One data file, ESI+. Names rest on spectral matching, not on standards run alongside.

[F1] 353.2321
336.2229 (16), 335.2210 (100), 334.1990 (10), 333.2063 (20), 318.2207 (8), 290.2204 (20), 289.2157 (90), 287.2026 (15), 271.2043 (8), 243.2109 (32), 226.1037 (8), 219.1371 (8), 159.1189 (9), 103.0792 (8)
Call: Ion formula C20H33O5+; adduct and structure open. tR 268 s.
Peak assignments: 335.2210 C20H31O4+ (H2O lost); 289.2157 C19H29O2+ (CH2O2 + H2O lost); 287.2026 C19H27O2+ (CH6O3 lost); 271.2043 C19H27O+ (CH6O4 lost); 243.2109 C18H27+; 219.1371 C14H19O2+

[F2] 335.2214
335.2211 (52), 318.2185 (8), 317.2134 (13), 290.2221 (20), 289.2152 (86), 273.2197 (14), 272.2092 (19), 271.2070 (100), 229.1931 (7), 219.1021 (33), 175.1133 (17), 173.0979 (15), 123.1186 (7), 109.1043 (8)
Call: Likely formula C20H30O4 ([M+H]+, ion C20H31O4+). tR 282 s.
Peak assignments: 335.2211 C20H31O4+ precursor; 317.2134 C20H29O3+ (H2O lost); 289.2152 C19H29O2+ (CH2O2 lost); 273.2197 C19H29O+ (CH2O3 lost); 271.2070 C19H27O+ (CH2O2 + H2O lost); 229.1931 C17H25+; 219.1021 C13H15O3+; 175.1133 C12H15O+; 173.0979 C12H13O+

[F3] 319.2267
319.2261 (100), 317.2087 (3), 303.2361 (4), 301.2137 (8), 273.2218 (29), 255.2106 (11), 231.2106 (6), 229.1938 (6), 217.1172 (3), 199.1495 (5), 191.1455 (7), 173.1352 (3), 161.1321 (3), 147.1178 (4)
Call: Ion formula C20H31O3+; adduct and structure open. tR 345 s.
Peak assignments: 319.2261 C20H31O3+ precursor; 301.2137 C20H29O2+ (H2O lost); 273.2218 C19H29O+ (CH2O2 lost); 255.2106 C19H27+ (CH2O2 + H2O lost); 231.2106 C17H27+ (C3H4O3 lost); 229.1938 C17H25+ (C3H6O3 lost); 199.1495 C15H19+; 161.1321 C12H17+; 147.1178 C11H15+

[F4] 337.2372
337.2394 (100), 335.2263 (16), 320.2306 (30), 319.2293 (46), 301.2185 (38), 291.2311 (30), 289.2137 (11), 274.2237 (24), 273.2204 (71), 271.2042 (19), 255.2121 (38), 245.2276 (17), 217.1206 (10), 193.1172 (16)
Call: Likely formula C20H32O4 ([M+H]+, ion C20H33O4+). tR 313 s.
Peak assignments: 337.2394 C20H33O4+ precursor; 319.2293 C20H31O3+ (H2O lost); 301.2185 C20H29O2+ (2 H2O lost); 291.2311 C19H31O2+ (CH2O2 lost); 289.2137 C19H29O2+ (CH4O2 lost); 273.2204 C19H29O+ (CH2O2 + H2O lost); 271.2042 C19H27O+ (CH6O3 lost); 255.2121 C19H27+ (CH6O4 lost); 245.2276 C18H29+ (C2H4O4 lost)

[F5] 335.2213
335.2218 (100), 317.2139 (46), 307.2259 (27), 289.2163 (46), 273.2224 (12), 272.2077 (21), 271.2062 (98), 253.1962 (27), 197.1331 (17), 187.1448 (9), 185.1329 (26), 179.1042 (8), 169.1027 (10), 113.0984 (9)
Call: Likely formula C20H30O4 ([M+H]+, ion C20H31O4+). tR 293 s.
Ranked candidates for C20H30O4 [M+H]+: CC(C)C12CCC3(CCC4C(C)(C(=O)O)CCCC4(C)C3=O)C1O2, p=0.06; CC(C)C(=O)CCC1C(C=O)=CCC2C(C)(C(=O)O)CCCC12C, p=0.04; other, p=0.90
Peak assignments: 335.2218 C20H31O4+ precursor; 317.2139 C20H29O3+ (H2O lost); 307.2259 C19H31O3+ (CO lost); 289.2163 C19H29O2+ (CH2O2 lost); 273.2224 C19H29O+ (CH2O3 lost); 271.2062 C19H27O+ (CH2O2 + H2O lost); 253.1962 C19H25+ (CH6O4 lost); 185.1329 C14H17+; 169.1027 C13H13+

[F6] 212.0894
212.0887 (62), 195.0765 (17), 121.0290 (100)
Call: Likely formula C8H15NO4 ([M+Na]+, ion C8H15NNaO4+). Class: Carboxylic acids and derivatives. Another ion of the same compound would help confirm this. tR 125 s.
Peak assignments: 212.0887 C8H15NNaO4+ precursor; 121.0290 C7H5O2+ (CH10NNaO2 lost)

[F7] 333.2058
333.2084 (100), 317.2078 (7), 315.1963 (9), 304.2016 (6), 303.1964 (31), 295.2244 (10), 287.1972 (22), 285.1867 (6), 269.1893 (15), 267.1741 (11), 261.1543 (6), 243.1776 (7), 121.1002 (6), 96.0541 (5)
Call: Ion formula C20H29O4+; adduct and structure open. tR 266 s.
Peak assignments: 333.2084 C20H29O4+ precursor; 315.1963 C20H27O3+ (H2O lost); 303.1964 C19H27O3+ (CH2O lost); 287.1972 C19H27O2+ (CH2O2 lost); 285.1867 C19H25O2+ (CH4O2 lost); 269.1893 C19H25O+ (CH2O2 + H2O lost); 267.1741 C19H23O+ (CH6O3 lost); 121.1002 C9H13+

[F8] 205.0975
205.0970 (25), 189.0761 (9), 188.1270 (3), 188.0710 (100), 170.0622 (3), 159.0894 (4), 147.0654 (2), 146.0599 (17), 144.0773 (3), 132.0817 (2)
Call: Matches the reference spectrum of Tryptophan. Formula C11H12N2O2, ion [M+H]+, structure NC(Cc1c[nH]c2ccccc12)C(=O)O. Ambiguous: O=C(O)CNCc1c[nH]c2ccccc12 fits too. Belongs to Organoheterocyclic compounds / Indoles and derivatives. tR 71 s.
Peak assignments: 205.0970 C11H13N2O2+ precursor; 188.0710 C11H10NO2+ (NH3 lost); 146.0599 C9H8NO+ (C2H5NO lost); 132.0817 C9H10N+ (C2H3NO2 lost)

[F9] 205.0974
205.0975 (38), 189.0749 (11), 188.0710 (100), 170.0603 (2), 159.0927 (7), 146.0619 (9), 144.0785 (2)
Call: Tryptophan, C11H12N2O2, [M+H]+, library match (level 2). SMILES NC(Cc1c[nH]c2ccccc12)C(=O)O Could also be O=C(O)CNCc1c[nH]c2ccccc12. Belongs to Organoheterocyclic compounds > Indoles and derivatives. tR 62 s.
Peak assignments: 205.0975 C11H13N2O2+ precursor; 188.0710 C11H10NO2+ (NH3 lost); 170.0603 C11H8NO+ (H2O + NH3 lost); 159.0927 C10H11N2+ (CH2O2 lost)

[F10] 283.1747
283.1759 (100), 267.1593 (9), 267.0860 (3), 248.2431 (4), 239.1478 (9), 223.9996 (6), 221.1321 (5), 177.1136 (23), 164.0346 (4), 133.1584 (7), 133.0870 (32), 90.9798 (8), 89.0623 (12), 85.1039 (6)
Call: Ion formula C12H27O7+; adduct and structure open. Class: Organooxygen compounds. May be an in-source fragment. tR 131 s.
Peak assignments: 283.1759 C12H27O7+ precursor; 239.1478 C10H23O6+ (C2H4O lost); 177.1136 C8H17O4+; 133.0870 C6H13O3+

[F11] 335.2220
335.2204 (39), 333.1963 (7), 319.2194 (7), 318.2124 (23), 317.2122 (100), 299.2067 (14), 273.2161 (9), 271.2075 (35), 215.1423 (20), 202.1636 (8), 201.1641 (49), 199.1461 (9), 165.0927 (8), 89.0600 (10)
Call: Ion formula C20H31O4+; adduct and structure open. tR 303 s.
Peak assignments: 335.2204 C20H31O4+ precursor; 317.2122 C20H29O3+ (H2O lost); 271.2075 C19H27O+ (CH2O2 + H2O lost); 215.1423 C15H19O+; 201.1641 C15H21+; 199.1461 C15H19+; 165.0927 C10H13O2+

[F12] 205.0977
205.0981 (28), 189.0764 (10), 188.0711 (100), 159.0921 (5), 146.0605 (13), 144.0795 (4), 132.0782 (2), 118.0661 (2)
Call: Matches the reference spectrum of Tryptophan. Formula C11H12N2O2, ion [M+H]+, structure NC(Cc1c[nH]c2ccccc12)C(=O)O. Could also be O=C(O)CNCc1c[nH]c2ccccc12. Compound class: Indoles and derivatives. tR 80 s.
Peak assignments: 205.0981 C11H13N2O2+ precursor; 188.0711 C11H10NO2+ (NH3 lost); 159.0921 C10H11N2+ (CH2O2 lost); 146.0605 C9H8NO+ (C2H5NO lost); 144.0795 C10H10N+ (CH3NO2 lost); 118.0661 C8H8N+ (C3H5NO2 lost)

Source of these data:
Organism or sample type: Homo sapiens
MS platform: maXis
Preparation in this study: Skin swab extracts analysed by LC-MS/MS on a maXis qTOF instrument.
Sample metadata: material: skin swab extract
Study: skin swabs
MassIVE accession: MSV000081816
